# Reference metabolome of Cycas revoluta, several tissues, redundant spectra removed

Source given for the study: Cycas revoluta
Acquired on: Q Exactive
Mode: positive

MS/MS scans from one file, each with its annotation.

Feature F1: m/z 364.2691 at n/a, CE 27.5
95.086 1.00 (C7H11+)
81.070 0.85 (C6H9+)
67.055 0.82 (C5H7+)
79.055 0.34 (C6H7+)
93.070 0.33 (C7H9+)
69.071 0.28 (C5H9+)
109.101 0.27 (C8H13+)
107.086 0.26 (C8H11+)
55.055 0.26 (C4H7+)
71.086 0.26 (C5H11+)
91.055 0.25 (C7H7+)
99.081 0.22 (C6H11O+)
105.070 0.21 (C8H9+)
265.215 0.19 (C17H29O2+)
Best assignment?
Likely formula C18H34O6 ([M+NH4]+, ion C18H38NO6+). Estimated probability 0.93.

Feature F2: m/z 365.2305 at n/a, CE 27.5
365.229 1.00 (precursor)
81.070 0.37 (C6H9+)
79.055 0.26 (C6H7+)
97.065 0.19 (C6H9O+)
67.055 0.17 (C5H7+)
291.195 0.15
93.070 0.15 (C7H9+)
91.055 0.14 (C7H7+)
111.044 0.13 (C6H7O2+)
83.050 0.12 (C5H7O+)
105.070 0.11 (C8H9+)
55.055 0.11 (C4H7+)
109.065 0.11 (C7H9O+)
55.019 0.10 (C3H3O+)
Identity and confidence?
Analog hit: 21-hydroxyprogesterone64-85-7 | CC12CCC(=O)C=C1CCC1C2CCC2(C)C(C(=O)CO)CCC12 | [M+H]+ | delta +34.0055 | +H2O2. Ion C21H33O5+, neutral C21H32O5. Treat the relationship as a lead only.

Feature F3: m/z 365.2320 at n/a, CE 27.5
91.055 1.00 (C7H7+)
105.070 0.77 (C8H9+)
131.085 0.74 (C10H11+)
143.085 0.72 (C11H11+)
145.101 0.70 (C11H13+)
79.055 0.66 (C6H7+)
81.070 0.65 (C6H9+)
67.055 0.58 (C5H7+)
93.070 0.56 (C7H9+)
55.055 0.46 (C4H7+)
117.070 0.46 (C9H9+)
119.086 0.39 (C9H11+)
95.086 0.35 (C7H11+)
129.070 0.32 (C10H9+)
Best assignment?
Composition C21H33O5+; not identified further. Estimated probability 1.00.

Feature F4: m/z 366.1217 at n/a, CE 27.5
186.058 1.00 (C8H12NO2S+)
204.069 0.46 (C8H14NO3S+)
157.055 0.38
140.052 0.33
85.029 0.25 (C4H5O2+)
126.037 0.15
69.034 0.14 (C4H5O+)
366.121 0.11 (precursor)
97.029 0.09 (C5H5O2+)
99.026 0.08 (C5H7S+)
98.976 0.06 (H3O4S+)
116.986 0.05
123.081 0.04
169.087 0.04
What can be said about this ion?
The ion is best explained as C14H24NO8S+.

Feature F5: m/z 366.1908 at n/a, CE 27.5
165.091 1.00 (C10H13O2+)
137.060 0.75 (C8H9O2+)
133.065 0.55 (C9H9O+)
105.070 0.52 (C8H9+)
179.070 0.09 (C10H11O3+)
79.055 0.05 (C6H7+)
109.065 0.03
103.055 0.03
207.101 0.03
124.052 0.02
55.019 0.02
Best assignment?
Tentative composition C19H28NO6+. Estimated probability 0.86.
